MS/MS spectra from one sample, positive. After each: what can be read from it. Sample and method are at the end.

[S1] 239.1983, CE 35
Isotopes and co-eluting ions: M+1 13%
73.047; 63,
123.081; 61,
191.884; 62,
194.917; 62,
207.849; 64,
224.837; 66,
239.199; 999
Unknown. tR 7.9 min.

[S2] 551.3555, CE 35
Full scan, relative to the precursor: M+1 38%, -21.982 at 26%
55.054; 72 C4H7+,
57.070; 164 C4H9+,
67.054; 104 C5H7+,
69.070; 127 C5H9+,
71.086; 137 C5H11+,
72.089; 43,
81.070; 213 C6H9+,
82.074; 61,
83.086; 122 C6H11+,
85.101; 65 C6H13+,
93.070; 59 C7H9+,
95.086; 205 C7H11+,
97.102; 58 C7H13+,
109.101; 97 C8H13+,
121.102; 48 C9H13+,
123.117; 46 C9H15+,
135.117; 53 C10H15+,
551.358; 999 C29H52NaO8+ precursor
Likely formula C29H52O8 ([M+Na]+, ion C29H52NaO8+). Likely class: Benzene and substituted derivatives. (p = 0.93). tR 11.0 min.
Structure candidates for C29H52O8 [M+Na]+, most likely first: CCCCCCC(C)(C)c1ccc(OCCOCCOCCOCCOCCOCCOCCO)cc1 0.16; other 0.84

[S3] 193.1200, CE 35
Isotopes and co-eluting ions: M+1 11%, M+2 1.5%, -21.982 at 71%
56.942; 86,
57.034; 57 C3H5O+,
59.050; 999 C3H7O+,
69.070; 60 C5H9+,
84.960; 64,
90.948; 73,
93.070; 117 C7H9+,
95.086; 91 C7H11+ loss of C5H6O2,
105.070; 62 C8H9+ loss of C4H8O2,
107.086; 79 C8H11+ loss of C4H6O2,
109.065; 53 C7H9O+ loss of C5H8O,
119.086; 118 C9H11+ loss of C3H6O2,
132.959; 76,
133.101; 58 C10H13+ loss of C2H4O2,
135.118; 60 C10H15+ loss of C2H2O2,
137.097; 138 C9H13O+ loss of C3H4O,
147.015; 74,
193.123; 135 C12H17O2+ precursor
Composition C12H17O2+; not identified further. (p = 0.92). tR 9.3 min.
Structure candidates for C12H16O2 [M+H]+, most likely first: 4-Methyl-2-(1-phenylethyl)-1,3-dioxolane, CC1COC(C(C)c2ccccc2)O1 0.22; other 0.78

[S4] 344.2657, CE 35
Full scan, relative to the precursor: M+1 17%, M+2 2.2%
84.045; 55 C4H6NO+,
84.081; 746 C5H10N+,
97.029; 68 C5H5O2+,
100.076; 591 C5H10NO+,
129.103; 128 C6H13N2O+,
130.087; 61 C6H12NO2+,
136.062; 951 C5H6N5+,
156.150; 46 C8H18N3+,
157.134; 47 C8H17N2O+,
174.161; 234 C8H20N3O+,
228.172; 201 C11H22N3O2+,
326.257; 47 C16H32N5O2+ loss of H2O,
341.111; 57,
344.267; 999 C16H34N5O3+ precursor
Formula C16H33N5O3 ([M+H]+), rings plus double bonds: 3. No structure assigned. tR 0.9 min.

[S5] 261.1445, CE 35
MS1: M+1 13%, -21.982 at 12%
57.070; 78 C4H9+,
59.050; 242 C3H7O+,
69.070; 121 C5H9+,
71.086; 80 C5H11+,
84.045; 55 C4H6NO+,
85.102; 51 C6H13+,
86.097; 999 C5H12N+,
103.076; 80 C5H11O2+,
148.061; 130 C5H10NO4+
Likely formula C11H20N2O5 ([M+H]+, ion C11H21N2O5+). Likely class: Carboxylic acids and derivatives. (p = 0.89). tR 4.8 min.
Structure candidates for C11H20N2O5 [M+H]+, most likely first: Isoleucylglutamate, CCC(C)C(N)C(=O)NC(CCC(=O)O)C(=O)O 0.15; Leu-Glu, CC(C)CC(N)C(=O)NC(CCC(=O)O)C(=O)O 0.14; other 0.71

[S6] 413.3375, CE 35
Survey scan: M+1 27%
66.913; 75,
70.065; 528 C4H8N+,
83.086; 86 C6H11+,
88.880; 82,
115.087; 999 C5H11N2O+,
149.976; 73,
149.995; 120,
150.006; 114,
150.013; 83,
202.792; 85,
260.778; 82,
287.787; 85,
306.293; 80,
338.748; 93,
338.946; 77,
346.309; 84,
377.319; 101 C23H41N2O2+ loss of 2 H2O,
395.328; 159 C23H43N2O3+ loss of H2O
Likely formula C23H44N2O4 ([M+H]+, ion C23H45N2O4+). Likely class: Carboxylic acids and derivatives. (p = 0.92). tR 10.1 min.

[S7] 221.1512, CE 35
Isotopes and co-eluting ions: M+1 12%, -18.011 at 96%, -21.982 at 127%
55.055; 213 C4H7+,
57.070; 871 C4H9+,
69.070; 296 C5H9+,
81.070; 410 C6H9+,
95.086; 308 C7H11+,
105.070; 339 C8H9+,
107.086; 259 C8H11+,
109.102; 428 C8H13+,
111.081; 333 C7H11O+,
119.086; 378 C9H11+,
121.065; 251,
137.096; 312 C9H13O+ loss of C3H9NaO,
165.091; 585,
175.149; 264,
193.159; 352,
203.144; 209,
203.180; 212,
221.153; 999 C12H22NaO2+ precursor
Composition C12H22NaO2+; not identified further. This ion alone may not settle the call. (p = 0.98). tR 9.9 min.

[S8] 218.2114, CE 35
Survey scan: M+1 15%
57.070; 115 C4H9+,
59.049; 58 C3H7O+,
69.070; 80 C5H9+,
70.066; 170 C4H8N+,
70.074; 50,
71.086; 45 C5H11+,
88.062; 27,
88.076; 185 C4H10NO+,
102.092; 56 C5H12NO+,
106.087; 63 C4H12NO2+,
184.887; 31,
200.202; 57 C12H26NO+ loss of H2O,
216.130; 29,
218.212; 999 C12H28NO2+ precursor
Composition C12H28NO2+; not identified further. Likely class: Organonitrogen compounds. (p = 1.00). tR 8.2 min.

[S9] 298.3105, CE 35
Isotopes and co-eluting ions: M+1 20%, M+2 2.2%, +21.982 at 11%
53.911; 11,
55.054; 13 C4H7+,
57.070; 184 C4H9+,
69.070; 23 C5H9+,
71.086; 104 C5H11+,
76.040; 45,
83.086; 14 C6H11+,
85.101; 42 C6H13+,
100.944; 12,
103.965; 10,
115.887; 12,
131.028; 12,
148.974; 11,
149.960; 11,
191.841; 11,
298.311; 999 C19H40NO+ precursor
Composition C19H40NO+; not identified further. (p = 0.97). tR 10.2 min.

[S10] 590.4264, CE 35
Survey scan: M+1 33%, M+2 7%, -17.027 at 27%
57.070; 128 C4H9+,
71.086; 332 C5H11+,
85.102; 162 C6H13+,
87.044; 151 C4H7O2+,
89.060; 999,
90.898; 80,
121.065; 232 C8H9O+,
133.087; 661,
135.081; 85 C9H11O+,
147.081; 121 C10H11O+,
165.091; 151 C10H13O2+,
177.113; 208,
206.846; 82,
247.207; 255 C17H27O+,
291.233; 391 C19H31O2+,
447.261; 248 C22H39O9+,
573.402; 703 C31H57O9+ loss of NH3,
590.429; 335 C31H60NO9+ precursor
Composition C31H60NO9+; not identified further. Likely class: Phenol ethers. (p = 1.00). tR 10.9 min.

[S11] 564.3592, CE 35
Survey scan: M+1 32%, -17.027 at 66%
70.010; 200,
89.060; 999 C4H9O2+ (*CCOCCO),
116.124; 195,
133.086; 675 C6H13O3+ (*CCOCCOCCO),
139.956; 199,
177.113; 288 C8H17O4+ (*CCOCCOCCOCCO),
494.590; 236,
547.334; 280 C24H51O13+ loss of NH3
Best structure, with high confidence: dodecaethylene glycol, OCCOCCOCCOCCOCCOCCOCCOCCOCCOCCOCCOCCO (C24H50O13, [M+NH4]+). (p = 0.92). tR 7.8 min.
Structure candidates for C24H50O13 [M+NH4]+, most likely first: dodecaethylene glycol, OCCOCCOCCOCCOCCOCCOCCOCCOCCOCCOCCOCCO 0.92; other 0.08

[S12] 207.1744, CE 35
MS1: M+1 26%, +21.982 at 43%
55.054; 312 C4H7+,
69.070; 884 C5H9+,
73.065; 527 C4H9O+,
84.960; 277,
95.086; 285 C7H11+,
95.089; 208,
105.070; 309 C8H9+,
109.066; 244 C7H9O+ loss of C7H14,
111.117; 214 C8H15+ loss of C6H8O,
123.849; 221,
137.096; 379 C9H13O+ loss of C5H10,
149.978; 309,
149.996; 258,
150.003; 291,
185.233; 226,
189.164; 288 C14H21+ loss of H2O,
207.175; 999 C14H23O+ precursor
Composition C14H23O+; not identified further. (p = 0.99). tR 6.6 min.

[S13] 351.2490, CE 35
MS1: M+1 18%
56.050; 211 C3H6N+,
67.002; 170,
67.930; 187,
70.929; 198,
72.933; 173,
80.948; 340,
88.076; 172 C4H10NO+,
89.953; 170,
90.055; 999 C3H8NO2+,
121.074; 441,
202.181; 241 C11H24NO2+,
216.196; 262,
230.212; 402 C13H28NO2+,
234.171; 539 C11H24NO4+,
248.186; 925 C12H26NO4+,
262.202; 675 C13H28NO4+ loss of C3H7NO2,
276.217; 234 C14H30NO4+ loss of C2H5NO2,
288.254; 591
Ion formula probably C16H35N2O6+. (p = 0.73). tR 9.1 min.

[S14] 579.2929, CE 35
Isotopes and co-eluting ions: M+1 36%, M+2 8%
301.142; 999 C16H22NaO4+
Composition C32H44NaO8+; not identified further. (p = 0.91). tR 10.3 min.

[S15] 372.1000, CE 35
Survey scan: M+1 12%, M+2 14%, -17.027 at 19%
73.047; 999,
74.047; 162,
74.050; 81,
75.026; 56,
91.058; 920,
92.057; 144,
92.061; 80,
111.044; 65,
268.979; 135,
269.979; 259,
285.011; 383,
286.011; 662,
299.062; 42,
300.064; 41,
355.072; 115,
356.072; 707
Not annotated. tR 4.5 min.

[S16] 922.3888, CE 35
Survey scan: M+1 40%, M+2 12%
126.055; 161 C6H8NO2+,
128.071; 583 C6H10NO2+,
138.056; 605 C7H8NO2+,
144.066; 133 C6H10NO3+,
168.066; 210 C8H10NO3+,
173.093; 999 C7H13N2O3+,
186.077; 150 C8H12NO4+,
199.108; 179 C9H15N2O3+,
204.088; 119 C8H14NO5+,
239.103; 246 C11H15N2O4+,
244.130; 100 C10H18N3O4+,
262.141; 484 C10H20N3O5+,
301.141; 175 C13H21N2O6+,
302.136; 502 C12H20N3O6+,
391.184; 240,
534.243; 106,
719.313; 424,
922.393; 144 C37H60N7O20+ precursor
Formula C37H59N7O20, ion [M+H]+. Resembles (NAG)(anNAM)-AemA (CC(=O)NC1C(OC2C3COC(O3)C(NC(C)=O)C2OC(C)C(=O)NC(C)C(=O)NC(CCC(=O)NC(CCCC(N)C(=O)O)C(=O)NC(C)C(=O)O)C(=O)O)OC(CO)C(O)C1O) but not peak for peak; possibly an isomer. tR 5.3 min.

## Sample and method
Organism: Vibrio cholerae
Acquired on: Thermo Fusion Orbitrap
Method: rp pos
Material: bacterial cells
Strain: N16961 background
Run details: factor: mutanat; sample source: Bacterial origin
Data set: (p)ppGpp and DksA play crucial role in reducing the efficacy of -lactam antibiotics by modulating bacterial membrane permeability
